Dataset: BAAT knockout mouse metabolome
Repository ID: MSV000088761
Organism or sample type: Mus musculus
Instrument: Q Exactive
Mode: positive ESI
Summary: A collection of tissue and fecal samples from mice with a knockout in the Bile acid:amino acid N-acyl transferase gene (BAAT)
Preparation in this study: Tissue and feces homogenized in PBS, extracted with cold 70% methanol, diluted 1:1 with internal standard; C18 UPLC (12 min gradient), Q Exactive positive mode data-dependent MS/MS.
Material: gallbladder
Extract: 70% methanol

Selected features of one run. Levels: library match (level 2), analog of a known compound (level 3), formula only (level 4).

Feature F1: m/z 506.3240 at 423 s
TOP [over 70%]: 104.107 [C5H14NO+] 184.073 [C5H15NO4P+] | HIGH [30 to 70%]: 86.096 [C5H12N+] | MID [10 to 30%]: 60.081 [C3H10N+] 125.000 [C2H6O4P+] 506.323 [C25H49NO7P+ (precursor)] | LOW [up to 10%]: 55.055 57.070 67.054 69.070 71.073 79.054 81.070 [C6H9+] 93.070 95.085 98.984 102.873 121.961 189.076 307.716 488.313 [C25H47NO6P+ (H2O lost)]
ID: lysophosphatidylcholine; LPC 17:2; C25H48NO7P; [M+H]+.

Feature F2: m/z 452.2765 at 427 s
TOP [over 70%]: 311.257 [C19H35O3+] | HIGH [30 to 70%]: 62.060 [C2H8NO+] | MID [10 to 30%]: 55.054 [C4H7+] 69.070 [C5H9+] 81.070 [C6H9+] 83.085 [C6H11+] 85.028 [C4H5O2+] 93.070 [C7H9+] | LOW [up to 10%]: 57.034 [C3H5O+] 57.070 [C4H9+] 67.054 [C5H7+] 95.085 [C7H11+] 97.101 [C7H13+] 98.984 [H4O4P+] 109.101 [C8H13+] 121.101 [C9H13+] 135.116 [C10H15+] 273.810 280.264 [C18H34NO+] 434.267 [C21H41NO6P+ (H2O lost)]
ID: lysophosphatidylethanolamine; LPE 16:1; C21H42NO7P; [M+H]+.

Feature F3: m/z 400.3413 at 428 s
TOP [over 70%]: 85.028 [C4H5O2+] | HIGH [30 to 70%]: 400.341 [C23H46NO4+ (precursor)] | MID [10 to 30%]: 60.081 [C3H10N+] | LOW [up to 10%]: 57.034 57.070 71.086 81.070 95.086 133.060 144.101 341.268
ID: Ion formula C23H46NO4+; adduct and structure open. Likely class: Fatty Acyls.

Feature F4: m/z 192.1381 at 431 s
TOP [over 70%]: 119.049 [C8H7O+ (C4H11N lost)] 192.138 [C12H18NO+ (precursor)] | MID [10 to 30%]: 109.065 [C7H9O+ (C5H9N lost)] | LOW [up to 10%]: 51.898 72.044 [C3H6NO+] 91.054 [C7H7+] 91.069 100.076 [C5H10NO+ (C7H8 lost)] 128.019 146.096 [C10H12N+ (C2H6O lost)] 184.880
ID: Ion formula C12H18NO+; adduct and structure open. Likely class: Benzene and substituted derivatives.

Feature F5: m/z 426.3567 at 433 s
TOP [over 70%]: 85.028 [C4H5O2+] | HIGH [30 to 70%]: 426.357 [C25H48NO4+ (precursor)] | MID [10 to 30%]: 60.081 [C3H10N+] | LOW [up to 10%]: 55.055 57.034 57.070 67.054 69.070 81.070 83.085 93.070 95.086 97.101 109.101 144.102 367.284
ID: Ion formula C25H48NO4+; adduct and structure open. Likely class: Fatty Acyls.

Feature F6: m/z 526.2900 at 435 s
TOP [over 70%]: 385.273 [C25H37O3+] | HIGH [30 to 70%]: 62.060 [C2H8NO+] 67.054 [C5H7+] 79.054 [C6H7+] 341.305 [C21H41O3+] | MID [10 to 30%]: 57.070 [C4H9+] 69.070 [C5H9+] 81.070 [C6H9+] 88.039 [C3H6NO2+] 93.070 [C7H9+] 95.085 [C7H11+] 98.984 [H4O4P+] 105.070 [C8H9+] 106.050 [C3H8NO3+] 107.086 [C8H11+] 117.070 [C9H9+] 119.085 [C9H11+] 131.085 [C10H11+] 155.010 [C3H8O5P+] | LOW [up to 10%]: 55.054 [C4H7+] 95.049 [C6H7O+] 121.101 [C9H13+] 143.085 [C11H11+] 145.101 [C11H13+] 216.062 [C5H15NO6P+] 354.275 421.269 [C21H42O6P+] 508.278
ID: Lipid: LPE 22:6 (C27H44NO7P, [M+H]+). The chain is known only by its carbons and double bonds.

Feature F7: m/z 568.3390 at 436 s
TOP [over 70%]: 104.107 [C5H14NO+] 184.073 [C5H15NO4P+] | HIGH [30 to 70%]: 86.096 [C5H12N+] 568.339 [C30H51NO7P+ (precursor)] | MID [10 to 30%]: 60.081 [C3H10N+] 125.000 [C2H6O4P+] | LOW [up to 10%]: 58.065 67.054 71.073 79.054 93.070 98.984 258.109 550.328 [C30H49NO6P+ (H2O lost)]
ID: lysophosphatidylcholine; LPC 22:6; C30H50NO7P; [M+H]+.

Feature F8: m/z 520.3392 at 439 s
TOP [over 70%]: 104.107 [C5H14NO+] 184.073 [C5H15NO4P+] | HIGH [30 to 70%]: 86.096 [C5H12N+] 520.339 [C26H51NO7P+ (precursor)] | MID [10 to 30%]: 60.081 [C3H10N+] 125.000 [C2H6O4P+] | LOW [up to 10%]: 55.054 58.065 67.054 69.070 71.073 81.070 95.085 98.984 502.328 [C26H49NO6P+ (H2O lost)]
ID: [M+H]+ of LPC 18:2, C26H50NO7P (rule-based lipid annotation).

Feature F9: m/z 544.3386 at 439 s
TOP [over 70%]: 104.107 [C5H14NO+] 184.073 [C5H15NO4P+] | HIGH [30 to 70%]: 86.096 [C5H12N+] 544.339 [C28H51NO7P+ (precursor)] | MID [10 to 30%]: 60.081 [C3H10N+] 125.000 [C2H6O4P+] | LOW [up to 10%]: 67.054 71.073 79.054 81.070 91.054 93.070 98.984 [H4O4P+] 105.070 526.328 [C28H49NO6P+ (H2O lost)]
ID: Fragments are those of a lysophosphatidylcholine. Mass fits LPC 20:4, C28H50NO7P, as [M+H]+. Double-bond position and branching are not determined.

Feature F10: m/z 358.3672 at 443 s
TOP [over 70%]: 358.367 [C22H48NO2+ (precursor)] | MID [10 to 30%]: 70.065 88.076 | LOW [up to 10%]: 55.054 [C4H7+] 57.070 [C4H9+] 71.086 [C5H11+] 85.101 [C6H13+] 91.069 102.091 106.086 107.847 183.987 207.251 314.342 [C20H44NO+ (C2H4O lost)] 340.358 [C22H46NO+ (H2O lost)]
ID: Ion formula C22H48NO2+; adduct and structure open.

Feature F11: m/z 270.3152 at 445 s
TOP [over 70%]: 270.315 [C18H40N+ (precursor)] | HIGH [30 to 70%]: 57.070 [C4H9+] | MID [10 to 30%]: 71.085 [C5H11+] | LOW [up to 10%]: 60.902 72.932 85.101 [C6H13+] 91.063 173.035
ID: Ion formula C18H40N+; adduct and structure open. Likely class: Organonitrogen compounds.

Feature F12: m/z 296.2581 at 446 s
TOP [over 70%]: 296.258 [C18H34NO2+ (precursor)] | HIGH [30 to 70%]: 58.065 [C3H8N+] 72.081 [C4H10N+] 90.091 [C4H12NO+] | MID [10 to 30%]: 67.054 [C5H7+] 69.070 [C5H9+] 71.049 [C4H7O+] 74.096 [C4H12N+] 79.054 [C6H7+] 81.070 [C6H9+] 86.096 [C5H12N+] 93.070 [C7H9+] 95.085 [C7H11+] 226.216 [C14H28NO+ (C4H6O lost)] 279.232 [C18H31O2+ (NH3 lost)] | LOW [up to 10%]: 55.054 [C4H7+] 57.070 [C4H9+] 73.088 107.086 [C8H11+] 109.101 [C8H13+] 185.191 [C12H25O+] 243.170
ID: Ion formula C18H34NO2+; adduct and structure open.

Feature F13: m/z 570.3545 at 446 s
TOP [over 70%]: 104.107 [C5H14NO+] 184.073 [C5H15NO4P+] | HIGH [30 to 70%]: 86.096 [C5H12N+] 570.354 [C30H53NO7P+ (precursor)] | MID [10 to 30%]: 60.081 [C3H10N+] 125.000 [C2H6O4P+] | LOW [up to 10%]: 58.065 67.054 71.073 79.054 81.070 93.070 95.085 98.984 [H4O4P+] 105.070 258.110 552.344 [C30H51NO6P+ (H2O lost)]
ID: Lipid: LPC 22:5 (C30H52NO7P, [M+H]+).

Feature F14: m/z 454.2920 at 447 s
TOP [over 70%]: 313.273 [C19H37O3+] | MID [10 to 30%]: 57.070 [C4H9+] 71.085 [C5H11+] 85.101 [C6H13+] 95.085 [C7H11+] | LOW [up to 10%]: 55.054 [C4H7+] 57.034 [C3H5O+] 67.054 69.070 [C5H9+] 71.049 81.070 [C6H9+] 83.085 [C6H11+] 89.060 93.070 97.101 103.075 109.101 123.117 147.117 154.934 257.247 271.913 282.279 303.295 383.330 401.339
ID: Level 3: LPE 16:0 | C21H44NO7P | [M+H]+.

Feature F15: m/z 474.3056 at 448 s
TOP [over 70%]: 55.054 [C4H7+] 111.044 [C6H7O2+] 457.278 [C24H41O8+ (NH3 lost)] | HIGH [30 to 70%]: 83.085 [C6H11+] 101.060 [C5H9O2+] 129.054 [C6H9O3+] 147.065 [C6H11O4+] 211.133 [C12H19O3+] 229.143 [C12H21O4+] | MID [10 to 30%]: 71.049 [C4H7O+] 83.049 [C5H7O+] 141.091 [C8H13O2+] 329.232 [C18H33O5+] 357.190 [C18H29O7+] 439.269 [C24H39O7+ (H2O + NH3 lost)] | LOW [up to 10%]: 59.049 [C3H7O+] 81.070 85.065 101.096 123.080 127.075 147.117 193.122 [C12H17O2+] 229.164 247.153 311.220 339.180 421.251
ID: C24H44NO8+; most likely C24H40O8 as [M+NH4]+. No structure assigned.
Structure candidates for C24H40O8 [M+NH4]+, most likely first: O=C1CCCCC(=O)OCCCCCCOC(=O)CCCCC(=O)OCCCCCCO1 (in silico), p=20%; none of these, p=80%

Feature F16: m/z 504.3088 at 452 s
TOP [over 70%]: 363.288 [C23H39O3+] | HIGH [30 to 70%]: 62.060 [C2H8NO+] 67.054 [C5H7+] 81.070 [C6H9+] 93.070 [C7H9+] 95.085 [C7H11+] 504.312 [C25H47NO7P+ (precursor)] | MID [10 to 30%]: 55.054 [C4H7+] 69.070 [C5H9+] 79.054 [C6H7+] 105.070 [C8H9+] 107.085 [C8H11+] 109.101 [C8H13+] 119.085 [C9H11+] 121.101 [C9H13+] 133.101 [C10H13+] 201.164 [C15H21+] 289.251 [C20H33O+] | LOW [up to 10%]: 91.065 98.984 [H4O4P+] 126.021 131.085 [C10H11+] 147.117 [C11H15+] 159.115 184.073 [C5H15NO4P+] 187.149 [C14H19+] 449.021 486.290
ID: Ion formula C25H47NO7P+; adduct and structure open. Likely class: Glycerophospholipids.

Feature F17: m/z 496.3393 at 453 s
TOP [over 70%]: 104.107 [C5H14NO+] 184.073 [C5H15NO4P+] | HIGH [30 to 70%]: 86.096 [C5H12N+] 496.339 [C24H51NO7P+ (precursor)] | MID [10 to 30%]: 60.081 [C3H10N+] 125.000 [C2H6O4P+] | LOW [up to 10%]: 57.070 58.065 71.073 71.085 81.070 85.101 95.085 98.984 313.273 478.328 [C24H49NO6P+ (H2O lost)]
ID: [M+H]+ of LPC 16:0, C24H50NO7P (rule-based lipid annotation).

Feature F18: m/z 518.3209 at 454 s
TOP [over 70%]: 104.107 [C5H14NO+] | HIGH [30 to 70%]: 459.247 [C21H41NaO7P+ (C3H9N lost)] 518.322 [C24H50NNaO7P+ (precursor)] | MID [10 to 30%]: 86.096 [C5H12N+] 146.982 [C2H5NaO4P+] | LOW [up to 10%]: 55.055 57.070 [C4H9+] 60.081 [C3H10N+] 71.073 71.085 [C5H11+] 81.070 85.101 95.085 [C7H11+] 105.888 109.101 122.960 131.086 153.819 187.084 284.817 295.985 313.274 [C19H37O3+] 464.286
ID: LPC 16:0, C24H50NO7P, [M+Na]+ (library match). The spectrum gives chain length, not branching or attachment site. (lysophosphatidylcholine)

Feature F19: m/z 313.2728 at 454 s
TOP [over 70%]: 313.273 [C19H37O3+ (precursor)] | HIGH [30 to 70%]: 57.070 [C4H9+] 149.023 | MID [10 to 30%]: 71.085 [C5H11+] 81.070 [C6H9+] 83.086 [C6H11+] 85.101 [C6H13+] 95.085 [C7H11+] 239.117 | LOW [up to 10%]: 57.034 [C3H5O+] 67.054 [C5H7+] 69.070 [C5H9+] 84.013 85.884 109.101 [C8H13+] 195.988 285.163
ID: Ion formula C19H37O3+; adduct and structure open. Possibly formed in the source.

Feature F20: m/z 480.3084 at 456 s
TOP [over 70%]: 339.289 [C21H39O3+] | MID [10 to 30%]: 55.054 [C4H7+] 69.070 [C5H9+] 81.070 [C6H9+] 83.086 [C6H11+] 95.085 [C7H11+] | LOW [up to 10%]: 57.034 [C3H5O+] 57.070 [C4H9+] 67.054 [C5H7+] 71.086 79.054 85.101 86.096 93.070 [C7H9+] 97.065 97.101 [C7H13+] 107.085 109.101 [C8H13+] 111.117 121.101 [C9H13+] 126.022 135.117 [C10H15+] 137.135 145.101 149.133 161.133 308.295 462.265
ID: Level 3: LPE 18:1 | C23H46NO7P | [M+H]+. The chain is known only by its carbons and double bonds.

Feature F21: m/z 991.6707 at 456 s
TOP [over 70%]: 104.107 [C5H14NO+] 184.073 [C5H15NO4P+] 496.339 [C24H51NO7P+] | HIGH [30 to 70%]: 86.096 [C5H12N+] | MID [10 to 30%]: 60.081 [C3H10N+] 125.000 [C2H6O4P+] | LOW [up to 10%]: 57.070 58.065 71.073 71.086 98.984 313.273 446.885 478.329 510.355 599.438 991.677 [C48H101N2O14P2+ (precursor)]
ID: Ion formula C48H101N2O14P2+; adduct and structure open. Likely class: Glycerophospholipids.

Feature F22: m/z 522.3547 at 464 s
TOP [over 70%]: 104.107 [C5H14NO+] 184.073 [C5H15NO4P+] | HIGH [30 to 70%]: 86.096 [C5H12N+] | MID [10 to 30%]: 60.081 [C3H10N+] 87.100 105.110 125.000 [C2H6O4P+] 185.077 | LOW [up to 10%]: 55.054 58.065 61.084 67.054 69.070 71.073 72.076 83.085 95.086 98.984 106.112 126.003 127.004 186.078 340.291 505.347 506.349
ID: Level 3: LPC 18:1 | C26H52NO7P | [M+H]+.
